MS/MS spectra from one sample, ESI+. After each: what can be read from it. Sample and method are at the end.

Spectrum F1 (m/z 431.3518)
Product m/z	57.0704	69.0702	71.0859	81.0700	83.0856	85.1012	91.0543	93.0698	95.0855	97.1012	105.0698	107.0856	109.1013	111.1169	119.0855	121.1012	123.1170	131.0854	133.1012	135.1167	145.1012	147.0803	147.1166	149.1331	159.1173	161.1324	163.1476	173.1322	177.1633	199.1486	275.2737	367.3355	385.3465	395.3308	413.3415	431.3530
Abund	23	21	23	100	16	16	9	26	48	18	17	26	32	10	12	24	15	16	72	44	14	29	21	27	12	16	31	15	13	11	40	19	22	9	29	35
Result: Ion formula C28H47O3+; adduct and structure open. (p = 1.00). Retention time: 8.1 min.
Peak formulas, by exact mass: m/z 57.0704 C4H9+; m/z 69.0702 C5H9+; m/z 71.0859 C5H11+; m/z 81.0700 C6H9+; m/z 83.0856 C6H11+; m/z 85.1012 C6H13+; m/z 91.0543 C7H7+; m/z 93.0698 C7H9+; m/z 95.0855 C7H11+; m/z 97.1012 C7H13+; m/z 105.0698 C8H9+; m/z 107.0856 C8H11+; m/z 109.1013 C8H13+; m/z 111.1169 C8H15+; m/z 119.0855 C9H11+; m/z 123.1170 C9H15+; m/z 135.1167 C10H15+; m/z 147.0803 C10H11O+; m/z 149.1331 C11H17+; m/z 161.1324 C12H17+; m/z 163.1476 C12H19+; m/z 173.1322 C13H17+; m/z 177.1633 C13H21+; m/z 199.1486 C15H19+; m/z 275.2737 C20H35+; m/z 367.3355 C27H43+ (CH2O2 + H2O lost); m/z 385.3465 C27H45O+ (CH2O2 lost); m/z 395.3308 C28H43O+ (2 H2O lost); m/z 413.3415 C28H45O2+ (H2O lost); m/z 431.3530 C28H47O3+ (precursor)

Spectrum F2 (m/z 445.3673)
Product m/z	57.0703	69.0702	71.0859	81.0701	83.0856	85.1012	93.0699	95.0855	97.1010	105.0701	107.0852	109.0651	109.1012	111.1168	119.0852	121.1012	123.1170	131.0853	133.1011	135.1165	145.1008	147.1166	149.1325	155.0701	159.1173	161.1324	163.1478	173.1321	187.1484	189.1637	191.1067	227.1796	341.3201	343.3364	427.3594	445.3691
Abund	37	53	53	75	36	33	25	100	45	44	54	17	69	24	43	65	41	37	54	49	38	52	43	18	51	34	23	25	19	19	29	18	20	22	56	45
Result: Ion formula C29H49O3+; adduct and structure open. (p = 1.00). Retention time: 8.1 min.
Peak formulas, by exact mass: m/z 57.0703 C4H9+; m/z 69.0702 C5H9+; m/z 71.0859 C5H11+; m/z 81.0701 C6H9+; m/z 83.0856 C6H11+; m/z 85.1012 C6H13+; m/z 93.0699 C7H9+; m/z 95.0855 C7H11+; m/z 97.1010 C7H13+; m/z 105.0701 C8H9+; m/z 107.0852 C8H11+; m/z 109.0651 C7H9O+; m/z 109.1012 C8H13+; m/z 111.1168 C8H15+; m/z 119.0852 C9H11+; m/z 123.1170 C9H15+; m/z 135.1165 C10H15+; m/z 149.1325 C11H17+; m/z 155.0701 C8H11O3+; m/z 161.1324 C12H17+; m/z 163.1478 C12H19+; m/z 173.1321 C13H17+; m/z 187.1484 C14H19+; m/z 189.1637 C14H21+; m/z 191.1067 C12H15O2+; m/z 227.1796 C17H23+; m/z 341.3201 C25H41+; m/z 343.3364 C25H43+; m/z 445.3691 C29H49O3+ (precursor)

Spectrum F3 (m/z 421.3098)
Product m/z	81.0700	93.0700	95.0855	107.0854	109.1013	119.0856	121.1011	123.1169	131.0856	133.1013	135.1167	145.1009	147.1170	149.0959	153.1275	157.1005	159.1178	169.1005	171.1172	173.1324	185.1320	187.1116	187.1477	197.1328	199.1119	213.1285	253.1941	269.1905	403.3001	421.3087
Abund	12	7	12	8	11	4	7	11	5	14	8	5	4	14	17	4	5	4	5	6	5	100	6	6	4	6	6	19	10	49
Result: Ion formula C29H41O2+; adduct and structure open. (p = 0.99). Retention time: 8.2 min.
Peak formulas, by exact mass: m/z 81.0700 C6H9+; m/z 93.0700 C7H9+; m/z 95.0855 C7H11+; m/z 107.0854 C8H11+; m/z 109.1013 C8H13+; m/z 119.0856 C9H11+; m/z 123.1169 C9H15+; m/z 135.1167 C10H15+; m/z 149.0959 C10H13O+; m/z 153.1275 C10H17O+; m/z 157.1005 C12H13+; m/z 169.1005 C13H13+; m/z 171.1172 C13H15+; m/z 173.1324 C13H17+; m/z 185.1320 C14H17+; m/z 187.1116 C13H15O+; m/z 187.1477 C14H19+; m/z 197.1328 C15H17+; m/z 199.1119 C14H15O+; m/z 253.1941 C19H25+; m/z 269.1905 C19H25O+; m/z 403.3001 C29H39O+ (H2O lost); m/z 421.3087 C29H41O2+ (precursor)

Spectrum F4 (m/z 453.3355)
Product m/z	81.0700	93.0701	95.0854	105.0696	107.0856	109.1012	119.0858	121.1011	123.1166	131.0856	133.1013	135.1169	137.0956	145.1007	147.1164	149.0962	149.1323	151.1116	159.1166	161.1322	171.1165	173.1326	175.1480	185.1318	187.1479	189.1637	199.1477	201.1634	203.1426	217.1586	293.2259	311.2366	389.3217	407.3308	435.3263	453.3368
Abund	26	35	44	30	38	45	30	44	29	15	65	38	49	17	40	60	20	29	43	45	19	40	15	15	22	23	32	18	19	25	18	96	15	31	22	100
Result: Ion formula C30H45O3+; adduct and structure open. Likely class: Prenol lipids. (p = 1.00). Retention time: 8.2 min.
Peak formulas, by exact mass: m/z 81.0700 C6H9+; m/z 93.0701 C7H9+; m/z 95.0854 C7H11+; m/z 105.0696 C8H9+; m/z 107.0856 C8H11+; m/z 109.1012 C8H13+; m/z 119.0858 C9H11+; m/z 123.1166 C9H15+; m/z 135.1169 C10H15+; m/z 137.0956 C9H13O+; m/z 149.0962 C10H13O+; m/z 149.1323 C11H17+; m/z 151.1116 C10H15O+; m/z 161.1322 C12H17+; m/z 171.1165 C13H15+; m/z 173.1326 C13H17+; m/z 175.1480 C13H19+; m/z 185.1318 C14H17+; m/z 187.1479 C14H19+; m/z 189.1637 C14H21+; m/z 199.1477 C15H19+; m/z 201.1634 C15H21+; m/z 203.1426 C14H19O+; m/z 217.1586 C15H21O+; m/z 293.2259 C22H29+; m/z 311.2366 C22H31O+; m/z 407.3308 C29H43O+ (CH2O2 lost); m/z 435.3263 C30H43O2+ (H2O lost); m/z 453.3368 C30H45O3+ (precursor)

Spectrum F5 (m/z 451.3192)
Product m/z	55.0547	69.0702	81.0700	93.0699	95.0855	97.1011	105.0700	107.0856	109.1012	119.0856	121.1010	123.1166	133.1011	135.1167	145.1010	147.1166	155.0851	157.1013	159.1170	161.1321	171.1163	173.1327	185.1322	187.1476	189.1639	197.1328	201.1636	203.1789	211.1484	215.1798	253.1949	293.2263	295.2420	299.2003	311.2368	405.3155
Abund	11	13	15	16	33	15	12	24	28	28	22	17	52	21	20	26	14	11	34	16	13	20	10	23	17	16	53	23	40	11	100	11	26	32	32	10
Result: Ion formula C30H43O3+; adduct and structure open. (p = 0.99). Retention time: 8.2 min.
Peak formulas, by exact mass: m/z 55.0547 C4H7+; m/z 69.0702 C5H9+; m/z 81.0700 C6H9+; m/z 93.0699 C7H9+; m/z 95.0855 C7H11+; m/z 97.1011 C7H13+; m/z 105.0700 C8H9+; m/z 107.0856 C8H11+; m/z 109.1012 C8H13+; m/z 119.0856 C9H11+; m/z 123.1166 C9H15+; m/z 135.1167 C10H15+; m/z 155.0851 C12H11+; m/z 157.1013 C12H13+; m/z 161.1321 C12H17+; m/z 171.1163 C13H15+; m/z 173.1327 C13H17+; m/z 185.1322 C14H17+; m/z 187.1476 C14H19+; m/z 189.1639 C14H21+; m/z 197.1328 C15H17+; m/z 201.1636 C15H21+; m/z 203.1789 C15H23+; m/z 211.1484 C16H19+; m/z 215.1798 C16H23+; m/z 253.1949 C19H25+; m/z 293.2263 C22H29+; m/z 295.2420 C22H31+; m/z 299.2003 C20H27O2+; m/z 311.2368 C22H31O+; m/z 405.3155 C29H41O+ (CH2O2 lost)

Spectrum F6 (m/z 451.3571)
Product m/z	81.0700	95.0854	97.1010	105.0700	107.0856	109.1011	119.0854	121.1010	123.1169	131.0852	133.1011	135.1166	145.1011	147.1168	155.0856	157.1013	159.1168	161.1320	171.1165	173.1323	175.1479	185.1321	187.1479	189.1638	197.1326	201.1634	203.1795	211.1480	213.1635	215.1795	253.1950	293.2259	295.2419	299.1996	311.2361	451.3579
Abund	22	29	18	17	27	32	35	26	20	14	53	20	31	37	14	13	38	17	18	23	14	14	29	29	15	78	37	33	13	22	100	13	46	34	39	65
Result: Ion formula C31H47O2+; adduct and structure open. (p = 1.00). Retention time: 8.2 min.
Peak formulas, by exact mass: m/z 81.0700 C6H9+; m/z 95.0854 C7H11+; m/z 97.1010 C7H13+; m/z 105.0700 C8H9+; m/z 107.0856 C8H11+; m/z 109.1011 C8H13+; m/z 119.0854 C9H11+; m/z 123.1169 C9H15+; m/z 135.1166 C10H15+; m/z 155.0856 C12H11+; m/z 157.1013 C12H13+; m/z 161.1320 C12H17+; m/z 171.1165 C13H15+; m/z 173.1323 C13H17+; m/z 175.1479 C13H19+; m/z 185.1321 C14H17+; m/z 187.1479 C14H19+; m/z 189.1638 C14H21+; m/z 197.1326 C15H17+; m/z 201.1634 C15H21+; m/z 203.1795 C15H23+; m/z 211.1480 C16H19+; m/z 213.1635 C16H21+; m/z 215.1795 C16H23+; m/z 253.1950 C19H25+; m/z 293.2259 C22H29+; m/z 295.2419 C22H31+; m/z 299.1996 C20H27O2+; m/z 311.2361 C22H31O+; m/z 451.3579 C31H47O2+ (precursor)

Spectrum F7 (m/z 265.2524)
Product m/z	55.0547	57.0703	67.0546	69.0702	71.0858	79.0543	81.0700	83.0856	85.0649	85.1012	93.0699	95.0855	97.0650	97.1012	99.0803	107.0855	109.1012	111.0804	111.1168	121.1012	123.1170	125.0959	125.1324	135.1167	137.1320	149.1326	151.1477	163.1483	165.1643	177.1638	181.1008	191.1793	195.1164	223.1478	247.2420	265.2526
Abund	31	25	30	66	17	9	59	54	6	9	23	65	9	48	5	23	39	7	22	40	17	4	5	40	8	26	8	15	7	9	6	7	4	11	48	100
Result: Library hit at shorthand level: FA 18:1 | C18H34O2 | [M+H-H2O]+. The chain is known only by its carbons and double bonds. Retention time: 8.4 min.
Peak formulas, by exact mass: m/z 55.0547 C4H7+; m/z 57.0703 C4H9+; m/z 67.0546 C5H7+; m/z 69.0702 C5H9+; m/z 71.0858 C5H11+; m/z 79.0543 C6H7+; m/z 81.0700 C6H9+; m/z 83.0856 C6H11+; m/z 85.0649 C5H9O+; m/z 85.1012 C6H13+; m/z 93.0699 C7H9+; m/z 95.0855 C7H11+; m/z 97.0650 C6H9O+; m/z 97.1012 C7H13+; m/z 99.0803 C6H11O+; m/z 107.0855 C8H11+; m/z 109.1012 C8H13+; m/z 111.0804 C7H11O+; m/z 111.1168 C8H15+; m/z 123.1170 C9H15+; m/z 125.0959 C8H13O+; m/z 125.1324 C9H17+; m/z 135.1167 C10H15+; m/z 137.1320 C10H17+; m/z 149.1326 C11H17+; m/z 151.1477 C11H19+; m/z 163.1483 C12H19+; m/z 165.1643 C12H21+; m/z 177.1638 C13H21+ (C5H12O lost); m/z 191.1793 C14H23+ (C4H10O lost); m/z 247.2420 C18H31+ (H2O lost); m/z 265.2526 C18H33O+ (precursor)

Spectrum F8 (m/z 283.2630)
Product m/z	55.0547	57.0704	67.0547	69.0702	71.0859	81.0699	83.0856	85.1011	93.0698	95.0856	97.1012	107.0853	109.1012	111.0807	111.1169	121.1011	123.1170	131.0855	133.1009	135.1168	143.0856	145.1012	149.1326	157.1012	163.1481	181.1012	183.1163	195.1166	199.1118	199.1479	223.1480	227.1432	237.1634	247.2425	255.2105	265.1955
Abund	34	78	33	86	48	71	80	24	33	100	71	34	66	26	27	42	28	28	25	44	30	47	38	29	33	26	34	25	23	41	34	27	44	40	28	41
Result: Ion formula C18H35O2+; adduct and structure open. (p = 1.00). Retention time: 8.4 min.
Peak formulas, by exact mass: m/z 55.0547 C4H7+; m/z 57.0704 C4H9+; m/z 67.0547 C5H7+; m/z 69.0702 C5H9+; m/z 71.0859 C5H11+; m/z 81.0699 C6H9+; m/z 83.0856 C6H11+; m/z 85.1011 C6H13+; m/z 93.0698 C7H9+; m/z 95.0856 C7H11+; m/z 97.1012 C7H13+; m/z 107.0853 C8H11+; m/z 109.1012 C8H13+; m/z 111.0807 C7H11O+; m/z 111.1169 C8H15+; m/z 123.1170 C9H15+; m/z 135.1168 C10H15+; m/z 149.1326 C11H17+; m/z 247.2425 C18H31+ (2 H2O lost)

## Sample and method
Source given for the study: environmental samples
MS platform: Q Exactive
Study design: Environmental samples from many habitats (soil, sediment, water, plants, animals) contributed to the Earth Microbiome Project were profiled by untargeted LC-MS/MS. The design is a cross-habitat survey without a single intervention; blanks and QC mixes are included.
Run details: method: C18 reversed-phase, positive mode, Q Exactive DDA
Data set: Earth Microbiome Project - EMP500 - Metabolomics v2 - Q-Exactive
